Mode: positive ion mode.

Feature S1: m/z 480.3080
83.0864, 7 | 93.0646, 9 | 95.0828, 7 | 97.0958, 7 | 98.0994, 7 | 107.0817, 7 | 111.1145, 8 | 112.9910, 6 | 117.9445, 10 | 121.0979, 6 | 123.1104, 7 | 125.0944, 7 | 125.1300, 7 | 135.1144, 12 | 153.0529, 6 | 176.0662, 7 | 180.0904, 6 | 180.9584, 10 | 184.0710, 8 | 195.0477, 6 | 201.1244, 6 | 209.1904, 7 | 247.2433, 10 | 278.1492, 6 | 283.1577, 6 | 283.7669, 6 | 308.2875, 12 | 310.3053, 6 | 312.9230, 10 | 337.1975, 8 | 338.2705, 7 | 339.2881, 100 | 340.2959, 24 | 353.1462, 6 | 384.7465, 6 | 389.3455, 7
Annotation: Composition C23H47NO7P+; not identified further. Class: Glycerophospholipids. It comes off at 6.8 min.
Fragment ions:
- 339.2881 C21H39O3+ loss of C2H8NO4P
- 338.2705 C20H36NO3+ loss of C3H11O4P
- 278.1492 C12H25NO4P+
- 247.2433 C18H31+
- 209.1904 C14H25O+
- 153.0529 C8H9O3+
- 125.0944 C8H13O+
- 83.0864 C6H11+

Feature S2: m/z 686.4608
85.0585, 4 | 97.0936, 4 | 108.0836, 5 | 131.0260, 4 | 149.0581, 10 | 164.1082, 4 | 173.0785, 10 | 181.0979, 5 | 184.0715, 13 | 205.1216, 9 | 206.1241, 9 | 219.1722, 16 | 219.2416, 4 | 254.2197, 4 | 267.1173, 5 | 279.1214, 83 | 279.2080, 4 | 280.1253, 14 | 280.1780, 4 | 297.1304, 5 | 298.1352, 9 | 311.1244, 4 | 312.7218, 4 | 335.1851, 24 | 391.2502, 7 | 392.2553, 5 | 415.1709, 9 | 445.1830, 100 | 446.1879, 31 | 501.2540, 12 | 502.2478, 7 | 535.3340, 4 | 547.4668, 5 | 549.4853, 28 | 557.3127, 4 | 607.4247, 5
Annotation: Composition C40H64NO8+; not identified further. Class: Benzene and substituted derivatives. It comes off at 9.3 min.
Fragment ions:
- 557.3127 C32H45O8+ loss of C8H19N
- 445.1830 C24H29O8+
- 415.1709 C23H27O7+
- 392.2553 C26H34NO2+
- 335.1851 C19H27O5+
- 297.1304 C15H21O6+
- 279.1214 C15H19O5+
- 267.1173 C21H15+
- 219.1722 C15H23O+
- 205.1216 C13H17O2+
- 149.0581 C9H9O2+

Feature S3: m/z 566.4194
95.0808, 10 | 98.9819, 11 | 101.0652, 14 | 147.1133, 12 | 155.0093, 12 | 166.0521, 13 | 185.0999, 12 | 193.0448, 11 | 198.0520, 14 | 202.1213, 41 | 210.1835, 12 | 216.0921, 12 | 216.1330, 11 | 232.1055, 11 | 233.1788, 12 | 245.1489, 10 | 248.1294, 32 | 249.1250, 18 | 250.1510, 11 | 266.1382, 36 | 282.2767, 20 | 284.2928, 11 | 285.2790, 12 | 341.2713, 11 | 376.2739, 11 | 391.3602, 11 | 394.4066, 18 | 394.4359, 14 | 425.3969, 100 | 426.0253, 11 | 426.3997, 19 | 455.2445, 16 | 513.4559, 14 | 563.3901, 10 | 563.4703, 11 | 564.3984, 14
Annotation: Level 3: LPE 24:0 | C29H60NO7P | [M+H]+. It comes off at 10.0 min.
Fragment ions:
- 425.3969 C27H53O3+ loss of C2H8NO4P
- 394.4359 C27H56N+ loss of C2H5O7P
- 285.2790 C18H37O2+
- 284.2928 C18H38NO+
- 282.2767 C18H36NO+
- 266.1382 C14H20NO4+
- 248.1294 C14H18NO3+
- 210.1835 C13H24NO+
- 202.1213 C13H16NO+
- 198.0520 C5H13NO5P+
- 155.0093 C3H8O5P+

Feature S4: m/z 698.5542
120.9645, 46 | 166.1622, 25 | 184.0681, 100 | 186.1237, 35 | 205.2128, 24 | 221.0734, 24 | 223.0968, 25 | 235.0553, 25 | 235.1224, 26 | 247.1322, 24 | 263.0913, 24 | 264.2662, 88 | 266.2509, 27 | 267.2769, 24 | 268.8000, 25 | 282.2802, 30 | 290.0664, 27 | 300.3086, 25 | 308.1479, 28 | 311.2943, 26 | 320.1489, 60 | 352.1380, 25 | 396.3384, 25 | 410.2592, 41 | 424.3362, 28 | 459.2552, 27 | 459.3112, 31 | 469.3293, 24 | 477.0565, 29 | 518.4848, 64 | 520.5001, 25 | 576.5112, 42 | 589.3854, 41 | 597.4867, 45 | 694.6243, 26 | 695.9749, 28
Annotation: Fragments are those of a hexosylceramide. Mass fits HexCer 18:1;O2/16:1, C40H75NO8, as [M+H]+. Double-bond positions are not determined. It comes off at 10.7 min.
Fragment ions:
- 597.4867 C39H65O4+ loss of CH11NO4
- 320.1489 C17H22NO5+
- 311.2943 C20H39O2+
- 308.1479 C16H22NO5+
- 282.2802 C18H36NO+
- 264.2662 C18H34N+
- 263.0913 C14H15O5+
- 247.1322 C15H19O3+
- 223.0968 C12H15O4+

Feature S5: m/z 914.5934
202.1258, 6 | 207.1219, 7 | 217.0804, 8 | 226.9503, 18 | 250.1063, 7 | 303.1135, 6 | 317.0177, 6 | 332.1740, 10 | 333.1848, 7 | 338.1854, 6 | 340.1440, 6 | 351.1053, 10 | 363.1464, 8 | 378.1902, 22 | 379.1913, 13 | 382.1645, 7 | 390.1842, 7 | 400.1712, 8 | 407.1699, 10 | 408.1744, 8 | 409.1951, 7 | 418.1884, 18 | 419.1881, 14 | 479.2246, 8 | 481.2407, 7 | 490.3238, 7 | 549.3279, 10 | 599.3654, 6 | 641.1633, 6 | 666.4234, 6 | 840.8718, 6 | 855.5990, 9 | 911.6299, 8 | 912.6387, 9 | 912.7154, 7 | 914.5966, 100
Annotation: No confident match or formula. It comes off at 10.9 min.

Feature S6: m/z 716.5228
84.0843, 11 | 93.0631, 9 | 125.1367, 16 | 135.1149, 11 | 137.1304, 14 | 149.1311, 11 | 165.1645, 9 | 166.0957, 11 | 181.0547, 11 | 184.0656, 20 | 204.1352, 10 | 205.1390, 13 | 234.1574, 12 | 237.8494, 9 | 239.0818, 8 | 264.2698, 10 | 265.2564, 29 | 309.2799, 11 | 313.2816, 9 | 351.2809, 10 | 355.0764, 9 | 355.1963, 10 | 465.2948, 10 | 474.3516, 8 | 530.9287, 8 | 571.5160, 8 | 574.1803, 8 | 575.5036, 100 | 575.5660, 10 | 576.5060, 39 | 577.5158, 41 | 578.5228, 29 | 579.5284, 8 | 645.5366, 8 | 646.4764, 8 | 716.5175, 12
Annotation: Lipid: PE 34:2 (C39H74NO8P, [M+H]+). It comes off at 11.6 min.
Fragment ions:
- 716.5175 C39H75NO8P+ (precursor)
- 646.4764 C35H69NO7P+ loss of C4H6O
- 577.5158 C37H69O4+ loss of C2H6NO4P
- 575.5036 C37H67O4+ loss of C2H8NO4P
- 571.5160 C35H72O3P+ loss of C4H3NO5
- 465.2948 C23H46O7P+
- 309.2799 C20H37O2+
- 264.2698 C18H34N+
- 239.0818 C12H16O3P+
- 165.1645 C12H21+
- 149.1311 C11H17+
- 135.1149 C10H15+

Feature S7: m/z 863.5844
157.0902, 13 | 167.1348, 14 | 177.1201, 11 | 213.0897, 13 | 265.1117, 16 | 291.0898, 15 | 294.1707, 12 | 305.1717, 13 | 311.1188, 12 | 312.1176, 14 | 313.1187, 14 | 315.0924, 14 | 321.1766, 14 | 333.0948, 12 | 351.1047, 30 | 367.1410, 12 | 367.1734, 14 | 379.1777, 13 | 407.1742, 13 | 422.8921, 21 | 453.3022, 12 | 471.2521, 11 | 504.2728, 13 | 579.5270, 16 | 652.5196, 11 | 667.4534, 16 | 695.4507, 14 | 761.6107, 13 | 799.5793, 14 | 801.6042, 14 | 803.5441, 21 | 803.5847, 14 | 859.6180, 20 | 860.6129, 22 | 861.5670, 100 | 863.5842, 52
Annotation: Unassigned. It comes off at 11.8 min.

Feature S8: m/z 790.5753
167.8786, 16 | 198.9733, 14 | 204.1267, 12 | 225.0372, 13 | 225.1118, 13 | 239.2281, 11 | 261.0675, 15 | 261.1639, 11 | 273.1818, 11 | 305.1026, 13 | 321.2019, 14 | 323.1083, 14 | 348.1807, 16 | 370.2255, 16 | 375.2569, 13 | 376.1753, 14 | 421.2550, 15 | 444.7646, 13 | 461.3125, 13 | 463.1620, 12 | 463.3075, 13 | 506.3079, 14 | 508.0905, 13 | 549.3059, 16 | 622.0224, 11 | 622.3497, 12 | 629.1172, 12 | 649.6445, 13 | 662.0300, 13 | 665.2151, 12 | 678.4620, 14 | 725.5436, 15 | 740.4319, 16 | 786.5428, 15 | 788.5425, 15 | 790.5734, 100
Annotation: [M+H]+ of PC O-38:7, C46H80NO7P (rule-based lipid annotation). It comes off at 12.1 min.
Fragment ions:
- 790.5734 C46H81NO7P+ (precursor)
- 725.5436 C42H78O7P+ loss of C4H3N
- 273.1818 C18H25O2+
- 261.1639 C20H21+
- 225.1118 C12H17O4+

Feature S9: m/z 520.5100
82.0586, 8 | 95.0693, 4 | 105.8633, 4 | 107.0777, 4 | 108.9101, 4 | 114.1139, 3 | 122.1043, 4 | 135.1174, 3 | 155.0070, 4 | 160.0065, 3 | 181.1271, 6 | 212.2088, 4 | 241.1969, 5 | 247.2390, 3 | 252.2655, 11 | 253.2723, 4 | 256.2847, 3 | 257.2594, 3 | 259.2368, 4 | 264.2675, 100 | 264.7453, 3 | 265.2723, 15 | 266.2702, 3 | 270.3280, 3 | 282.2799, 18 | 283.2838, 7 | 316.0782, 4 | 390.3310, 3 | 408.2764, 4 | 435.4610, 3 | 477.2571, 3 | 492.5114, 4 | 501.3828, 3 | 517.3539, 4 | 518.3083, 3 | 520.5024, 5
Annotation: Lipid: Cer 18:1;O2/16:0 (C34H67NO3, [M+H-H2O]+). Double-bond positions are not determined. It comes off at 12.6 min.
Fragment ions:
- 520.5024 C34H66NO2+ (precursor)
- 492.5114 C33H66NO+ loss of CO
- 282.2799 C18H36NO+
- 264.2675 C18H34N+

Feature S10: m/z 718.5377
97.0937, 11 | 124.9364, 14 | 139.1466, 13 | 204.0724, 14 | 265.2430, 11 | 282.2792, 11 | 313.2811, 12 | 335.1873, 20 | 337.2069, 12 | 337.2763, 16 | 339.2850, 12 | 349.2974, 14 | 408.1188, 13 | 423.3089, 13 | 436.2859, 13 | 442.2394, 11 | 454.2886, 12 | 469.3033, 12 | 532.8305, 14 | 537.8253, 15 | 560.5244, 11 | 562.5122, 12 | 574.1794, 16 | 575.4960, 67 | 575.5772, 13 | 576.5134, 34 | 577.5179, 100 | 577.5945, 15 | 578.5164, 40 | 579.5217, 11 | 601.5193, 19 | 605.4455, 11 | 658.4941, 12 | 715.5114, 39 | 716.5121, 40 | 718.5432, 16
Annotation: [M+H]+ of PE 34:1, C39H76NO8P (rule-based lipid annotation). It comes off at 12.7 min.
Fragment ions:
- 718.5432 C39H77NO8P+ (precursor)
- 577.5179 C37H69O4+ loss of C2H8NO4P
- 560.5244 C33H70NO5+ loss of C6H7O3P
- 454.2886 C21H45NO7P+
- 423.3089 C25H43O5+
- 282.2792 C18H36NO+
- 139.1466 C10H19+

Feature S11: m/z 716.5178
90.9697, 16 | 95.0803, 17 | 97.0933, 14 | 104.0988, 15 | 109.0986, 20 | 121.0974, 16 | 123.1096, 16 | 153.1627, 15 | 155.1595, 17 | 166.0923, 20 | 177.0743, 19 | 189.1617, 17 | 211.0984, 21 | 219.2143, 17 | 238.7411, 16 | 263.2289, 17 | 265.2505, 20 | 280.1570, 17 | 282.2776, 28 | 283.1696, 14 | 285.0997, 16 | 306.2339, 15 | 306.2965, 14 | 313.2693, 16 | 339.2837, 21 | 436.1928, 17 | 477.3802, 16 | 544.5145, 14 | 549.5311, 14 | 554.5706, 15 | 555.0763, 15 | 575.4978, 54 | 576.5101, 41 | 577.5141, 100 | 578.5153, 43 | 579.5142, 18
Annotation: [M+H]+ of PE 34:2, C39H74NO8P (rule-based lipid annotation). It comes off at 12.8 min.
Fragment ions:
- 577.5141 C37H69O4+ loss of C2H6NO4P
- 576.5101 C33H71NO4P+ loss of C6H4O4
- 575.4978 C37H67O4+ loss of C2H8NO4P
- 283.1696 C19H23O2+
- 282.2776 C18H36NO+
- 265.2505 C18H33O+
- 189.1617 C14H21+
- 177.0743 C7H13O5+
- 153.1627 C11H21+

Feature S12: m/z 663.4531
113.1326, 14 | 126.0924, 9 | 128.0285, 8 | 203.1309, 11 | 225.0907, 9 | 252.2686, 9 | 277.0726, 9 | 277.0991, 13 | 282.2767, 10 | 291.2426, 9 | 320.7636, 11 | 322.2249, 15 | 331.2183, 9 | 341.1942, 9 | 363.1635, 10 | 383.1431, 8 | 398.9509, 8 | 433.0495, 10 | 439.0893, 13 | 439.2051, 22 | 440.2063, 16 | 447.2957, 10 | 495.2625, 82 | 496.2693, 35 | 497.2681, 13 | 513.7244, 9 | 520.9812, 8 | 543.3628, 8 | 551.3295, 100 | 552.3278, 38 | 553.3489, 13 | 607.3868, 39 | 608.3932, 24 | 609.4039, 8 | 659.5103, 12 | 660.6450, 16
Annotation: [M+H]+ of C42H63O4P. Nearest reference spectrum Tris(2,4-di-tert-butylphenyl)phosphate, CC(C)(C)c1ccc(OP(=O)(Oc2ccc(C(C)(C)C)cc2C(C)(C)C)Oc2ccc(C(C)(C)C)cc2C(C)(C)C)c(C(C)(C)C)c1; the fit is partial, so an isomer is as likely. It comes off at 12.9 min.
Fragment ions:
- 609.4039 C38H58O4P+ loss of C4H6
- 607.3868 C38H56O4P+ loss of C4H8
- 551.3295 C34H48O4P+ loss of C8H16
- 439.2051 C26H32O4P+

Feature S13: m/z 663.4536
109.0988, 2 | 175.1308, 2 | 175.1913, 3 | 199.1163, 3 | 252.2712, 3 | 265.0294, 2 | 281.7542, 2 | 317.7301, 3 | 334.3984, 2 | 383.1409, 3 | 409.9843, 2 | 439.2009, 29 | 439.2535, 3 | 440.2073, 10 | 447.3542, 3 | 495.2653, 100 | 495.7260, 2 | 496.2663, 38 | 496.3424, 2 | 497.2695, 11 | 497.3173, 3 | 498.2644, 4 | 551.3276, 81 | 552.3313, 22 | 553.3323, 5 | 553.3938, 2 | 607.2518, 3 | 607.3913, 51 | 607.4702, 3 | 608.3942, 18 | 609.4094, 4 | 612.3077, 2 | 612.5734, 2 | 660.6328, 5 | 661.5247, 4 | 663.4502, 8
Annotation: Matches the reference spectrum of Tris(2,4-di-tert-butylphenyl)phosphate. Formula C42H63O4P, ion [M+H]+, structure CC(C)(C)c1ccc(OP(=O)(Oc2ccc(C(C)(C)C)cc2C(C)(C)C)Oc2ccc(C(C)(C)C)cc2C(C)(C)C)c(C(C)(C)C)c1. It comes off at 12.9 min.
Fragment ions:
- 663.4502 C42H64O4P+ (precursor)
- 607.3913 C38H56O4P+ loss of C4H8
- 551.3276 C34H48O4P+ loss of C8H16
- 495.2653 C30H40O4P+ loss of C12H24
- 439.2009 C26H32O4P+
- 383.1409 C22H24O4P+

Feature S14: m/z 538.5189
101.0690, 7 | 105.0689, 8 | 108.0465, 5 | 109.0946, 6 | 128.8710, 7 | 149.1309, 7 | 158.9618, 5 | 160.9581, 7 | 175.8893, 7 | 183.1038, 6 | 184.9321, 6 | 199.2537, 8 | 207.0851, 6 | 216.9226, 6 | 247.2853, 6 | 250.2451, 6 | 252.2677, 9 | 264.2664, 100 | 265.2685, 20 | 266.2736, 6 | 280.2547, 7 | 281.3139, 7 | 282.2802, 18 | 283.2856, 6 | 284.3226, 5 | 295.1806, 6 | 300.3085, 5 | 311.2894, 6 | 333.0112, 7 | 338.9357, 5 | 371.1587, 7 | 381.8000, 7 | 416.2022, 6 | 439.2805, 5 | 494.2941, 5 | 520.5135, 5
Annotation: Head-group and chain ions give ceramide: Cer 18:1;O2/16:0, C34H67NO3, [M+H]+. It comes off at 13.1 min.
Fragment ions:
- 282.2802 C18H36NO+
- 264.2664 C18H34N+
- 252.2677 C17H34N+
- 149.1309 C11H17+
- 105.0689 C8H9+

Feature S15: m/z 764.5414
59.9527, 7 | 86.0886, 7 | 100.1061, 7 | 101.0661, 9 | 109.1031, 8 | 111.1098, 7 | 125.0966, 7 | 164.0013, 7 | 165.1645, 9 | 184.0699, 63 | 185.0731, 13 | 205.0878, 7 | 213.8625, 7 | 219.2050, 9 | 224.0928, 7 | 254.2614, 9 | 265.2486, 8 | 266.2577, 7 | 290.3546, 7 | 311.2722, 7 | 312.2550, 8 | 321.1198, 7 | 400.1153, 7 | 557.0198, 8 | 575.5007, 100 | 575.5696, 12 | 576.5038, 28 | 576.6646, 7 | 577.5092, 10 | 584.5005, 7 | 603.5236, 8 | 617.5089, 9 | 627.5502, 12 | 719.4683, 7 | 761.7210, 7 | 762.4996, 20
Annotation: Lipid: PG 34:2 (C40H75O10P, [M+NH4]+). Sum composition; the individual chains are not resolved. It comes off at 13.3 min.
Fragment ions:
- 584.5005 C38H66NO3+ loss of C2H13O7P
- 575.5007 C37H67O4+ loss of C3H12NO6P
- 312.2550 C18H34NO3+
- 311.2722 C23H35+
- 224.0928 C11H14NO4+
- 165.1645 C12H21+
- 125.0966 C8H13O+

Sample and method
Source given for the study: Homo sapiens
Instrument: maXis
Preparation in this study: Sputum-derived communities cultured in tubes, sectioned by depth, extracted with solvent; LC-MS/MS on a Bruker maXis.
Sample: material: sputum culture section
Dataset: 3D WinCF Tubes
Keywords: cystic fibrosis
